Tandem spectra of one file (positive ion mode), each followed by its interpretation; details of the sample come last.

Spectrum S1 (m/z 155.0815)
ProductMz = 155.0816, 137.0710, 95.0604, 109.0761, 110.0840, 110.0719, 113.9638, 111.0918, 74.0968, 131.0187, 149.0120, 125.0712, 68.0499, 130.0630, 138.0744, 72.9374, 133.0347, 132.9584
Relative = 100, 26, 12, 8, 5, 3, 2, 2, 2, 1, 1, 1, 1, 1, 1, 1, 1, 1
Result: C7H11N2O2+; most likely C7H10N2O2 as [M+H]+. No structure assigned. Retention time: 0.3 min.
Candidates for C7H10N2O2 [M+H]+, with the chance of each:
3-(1-methylimidazol-4-yl)propanoic acid, Cn1cnc(CCC(=O)O)c1: 0.10
not listed: 0.90
Peaks:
m/z 155.0816 precursor
m/z 137.0710 C7H9N2O+
m/z 125.0712 C6H9N2O+
m/z 111.0918 C6H11N2+
m/z 109.0761 C6H9N2+
m/z 95.0604 C5H7N2+
m/z 68.0499 C4H6N+

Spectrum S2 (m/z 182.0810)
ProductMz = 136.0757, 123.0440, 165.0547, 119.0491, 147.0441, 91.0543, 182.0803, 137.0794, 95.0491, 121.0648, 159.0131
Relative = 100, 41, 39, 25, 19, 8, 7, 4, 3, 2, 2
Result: C9H11NO3, seen as [M+H]+. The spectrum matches Tyrosine, C(=O)(O)C(N)Cc1ccc(O)cc1 (MSI level 2). Isomers are not excluded. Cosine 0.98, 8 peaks. Retention time: 0.4 min.
Peaks:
m/z 182.0803 precursor
m/z 165.0547 C9H9O3+
m/z 147.0441 C9H7O2+
m/z 136.0757 C8H10NO+
m/z 123.0440 C7H7O2+
m/z 121.0648 C8H9O+
m/z 119.0491 C8H7O+
m/z 95.0491 C6H7O+
m/z 91.0543 C7H7+

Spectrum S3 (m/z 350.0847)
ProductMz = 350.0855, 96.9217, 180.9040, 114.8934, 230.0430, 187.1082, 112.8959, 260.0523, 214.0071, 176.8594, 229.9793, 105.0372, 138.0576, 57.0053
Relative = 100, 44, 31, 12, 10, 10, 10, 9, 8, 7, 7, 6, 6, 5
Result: Not annotated. Retention time: 0.3 min.

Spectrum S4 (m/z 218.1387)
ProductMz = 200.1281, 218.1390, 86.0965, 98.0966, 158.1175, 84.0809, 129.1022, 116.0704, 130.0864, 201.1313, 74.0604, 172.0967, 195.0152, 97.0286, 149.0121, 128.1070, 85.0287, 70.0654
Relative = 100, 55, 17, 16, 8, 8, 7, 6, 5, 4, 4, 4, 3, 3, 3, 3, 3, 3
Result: Ion formula C10H20NO4+; adduct and structure open. Retention time: 0.4 min.
Peaks:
m/z 218.1390 precursor
m/z 200.1281 C10H18NO3+
m/z 158.1175 C8H16NO2+
m/z 130.0864 C6H12NO2+
m/z 116.0704 C5H10NO2+
m/z 98.0966 C6H12N+
m/z 86.0965 C5H12N+
m/z 84.0809 C5H10N+

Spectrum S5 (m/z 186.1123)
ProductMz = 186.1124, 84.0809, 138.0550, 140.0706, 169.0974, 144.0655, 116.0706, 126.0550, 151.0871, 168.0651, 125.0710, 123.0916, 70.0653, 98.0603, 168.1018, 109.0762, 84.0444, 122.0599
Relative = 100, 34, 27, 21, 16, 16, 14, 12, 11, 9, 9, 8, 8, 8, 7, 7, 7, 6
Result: Ion formula C9H16NO3+; adduct and structure open. Retention time: 0.3 min.
Peaks:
m/z 186.1124 precursor
m/z 168.1018 C9H14NO2+
m/z 144.0655 C6H10NO3+
m/z 140.0706 C7H10NO2+
m/z 138.0550 C7H8NO2+
m/z 126.0550 C6H8NO2+
m/z 122.0599 C7H8NO+
m/z 116.0706 C5H10NO2+
m/z 98.0603 C5H8NO+
m/z 84.0809 C5H10N+
m/z 84.0444 C4H6NO+
m/z 70.0653 C4H8N+

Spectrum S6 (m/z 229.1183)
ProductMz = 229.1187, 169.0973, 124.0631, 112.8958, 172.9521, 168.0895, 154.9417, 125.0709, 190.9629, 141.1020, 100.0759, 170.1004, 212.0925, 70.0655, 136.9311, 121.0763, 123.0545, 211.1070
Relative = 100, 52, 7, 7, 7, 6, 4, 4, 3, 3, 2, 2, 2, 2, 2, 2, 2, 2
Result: Ion formula C10H17N2O4+; adduct and structure open. Retention time: 0.3 min.
Peaks:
m/z 229.1187 precursor
m/z 212.0925 C10H14NO4+
m/z 169.0973 C8H13N2O2+
m/z 168.0895 C8H12N2O2+•
m/z 141.1020 C7H13N2O+
m/z 125.0709 C6H9N2O+
m/z 124.0631 C6H8N2O+•
m/z 100.0759 C5H10NO+

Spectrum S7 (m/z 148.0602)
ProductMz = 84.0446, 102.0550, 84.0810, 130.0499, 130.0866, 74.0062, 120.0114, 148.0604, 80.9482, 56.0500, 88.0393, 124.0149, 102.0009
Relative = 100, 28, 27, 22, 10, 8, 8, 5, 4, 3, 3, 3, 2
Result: [M+H]+ of C5H9NO4. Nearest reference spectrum glutamic acid, NC(CCC(=O)O)C(=O)O; the fit is partial, so an isomer is as likely. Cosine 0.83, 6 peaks. Retention time: 0.3 min.
Peaks:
m/z 148.0604 precursor
m/z 130.0499 C5H8NO3+
m/z 102.0550 C4H8NO2+
m/z 84.0446 C4H6NO+
m/z 56.0500 C3H6N+

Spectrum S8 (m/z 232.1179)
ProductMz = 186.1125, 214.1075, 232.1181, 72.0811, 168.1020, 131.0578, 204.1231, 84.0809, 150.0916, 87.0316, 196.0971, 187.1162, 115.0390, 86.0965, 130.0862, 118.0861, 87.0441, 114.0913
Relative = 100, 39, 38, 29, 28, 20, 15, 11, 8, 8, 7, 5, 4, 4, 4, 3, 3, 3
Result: Ion formula C10H18NO5+; adduct and structure open. Retention time: 0.3 min.
Candidates, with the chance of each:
CC(C)C(NCC(=O)C(O)C(O)CO)C(=O)O as [M+H-H2O]+: 0.08
CC(C)C(C(=O)O)N1CC(O)CC1C(=O)O as [M+H]+: 0.05
not listed: 0.87
Peaks:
m/z 232.1181 precursor
m/z 214.1075 C10H16NO4+
m/z 204.1231 C9H18NO4+
m/z 196.0971 C10H14NO3+
m/z 186.1125 C9H16NO3+
m/z 168.1020 C9H14NO2+
m/z 150.0916 C9H12NO+
m/z 115.0390 C5H7O3+
m/z 84.0809 C5H10N+
m/z 72.0811 C4H10N+

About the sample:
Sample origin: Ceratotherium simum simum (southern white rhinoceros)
Acquired on: Q Exactive
Extract: methanol-water (1:1)
Sex: female
Health: healthy
Method: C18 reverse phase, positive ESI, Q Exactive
Material: feces
Dataset: SD Zoo - Rhino fecal samples 2019
